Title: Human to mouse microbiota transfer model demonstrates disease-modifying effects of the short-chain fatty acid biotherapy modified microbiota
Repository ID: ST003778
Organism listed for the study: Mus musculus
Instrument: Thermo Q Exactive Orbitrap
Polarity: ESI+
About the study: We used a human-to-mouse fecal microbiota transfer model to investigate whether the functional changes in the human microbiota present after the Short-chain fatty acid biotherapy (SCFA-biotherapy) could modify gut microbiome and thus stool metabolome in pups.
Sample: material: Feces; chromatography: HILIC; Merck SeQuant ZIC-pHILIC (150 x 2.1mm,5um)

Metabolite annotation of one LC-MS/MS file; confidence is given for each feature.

{"id": 1, "precursor": 307.1508, "charge_state": "1+", "rt_s": 853, "energy": 53, "mass_to_charge": [84.0809, 107.0606, 121.0762, 130.0865, 181.0977, 199.1083, 271.1287, 272.1126, 289.1397, 307.1504], "abundance": [3333, 1909, 2015, 1085, 1517, 3362, 1112, 3179, 7178, 10000], "annotation": ["C5H10N+", "C6H7N2+", "C7H9N2+", "C6H12NO2+", "C9H13N2O2+", "C9H15N2O3+", "C12H19N2O5+ loss of 2 H2O", "C12H18NO6+ loss of H2O + NH3", "C12H21N2O6+ loss of H2O", "C12H23N2O7+ (precursor)"]}
Interpretation: Likely formula C12H22N2O7 ([M+H]+, ion C12H23N2O7+). (p = 0.83)

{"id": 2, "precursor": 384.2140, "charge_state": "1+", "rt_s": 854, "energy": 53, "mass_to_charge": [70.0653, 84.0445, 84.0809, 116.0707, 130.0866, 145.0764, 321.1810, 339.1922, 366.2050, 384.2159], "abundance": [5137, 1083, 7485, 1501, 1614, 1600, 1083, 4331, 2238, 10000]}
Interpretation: Unknown.

{"id": 3, "precursor": 203.1395, "charge_state": "1+", "rt_s": 855, "energy": 53, "mass_to_charge": [70.0653, 80.0496, 84.0445, 84.0809, 130.0865, 140.0709, 140.1073, 156.0658, 158.0815, 203.1394], "abundance": [846, 1599, 1313, 10000, 5405, 631, 1125, 1346, 3584, 1818], "annotation": ["C4H8N+", "C5H6N+", "C4H6NO+", "C5H10N+", "C6H12NO2+ loss of C3H7NO", "C7H10NO2+ loss of C2H9NO", "C8H14NO+ loss of CH5NO2", "", "C7H12NO3+ loss of C2H7N", "C9H19N2O3+ (precursor)"]}
Interpretation: Likely formula C9H18N2O3 ([M+H]+, ion C9H19N2O3+). (p = 0.84)

{"id": 4, "precursor": 307.1502, "charge_state": "1+", "rt_s": 856, "energy": 53, "mass_to_charge": [84.0809, 107.0605, 121.0762, 163.0869, 181.0975, 199.1083, 271.1292, 272.1126, 289.1398, 307.1503], "abundance": [2438, 1951, 2018, 985, 1670, 3318, 1114, 2244, 7148, 10000], "annotation": ["C5H10N+", "C6H7N2+", "C7H9N2+", "C9H11N2O+", "C9H13N2O2+", "C9H15N2O3+", "C12H19N2O5+ loss of 2 H2O", "C12H18NO6+ loss of H2O + NH3", "C12H21N2O6+ loss of H2O", "C12H23N2O7+ (precursor)"]}
Interpretation: Likely formula C12H22N2O7 ([M+H]+, ion C12H23N2O7+). (p = 0.83)

{"id": 5, "precursor": 442.2728, "charge_state": "1+", "rt_s": 857, "energy": 53, "mass_to_charge": [70.0653, 72.0809, 84.0809, 107.0493, 130.0864, 205.1341, 206.1181, 207.1216, 425.2461, 442.2711], "abundance": [2622, 6807, 3618, 10000, 781, 1798, 9277, 1167, 766, 9810], "annotation": ["C4H8N+", "C4H10N+", "C5H10N+", "C7H7O+", "C6H12NO2+", "C12H17N2O+", "C12H16NO2+", "", "", "C25H36N3O4+ (precursor)"]}
Interpretation: Likely formula C25H35N3O4 ([M+H]+, ion C25H36N3O4+). (p = 0.95).
Structure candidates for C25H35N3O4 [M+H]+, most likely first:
17% NCCCCN(CCCNC(=O)CCc1ccc(O)cc1)C(=O)CCc1ccc(O)cc1 (in silico)
3% O=C(CCc1ccc(O)cc1)NCCCCNCCCNC(=O)CCc1ccc(O)cc1 (in silico)
80% something else
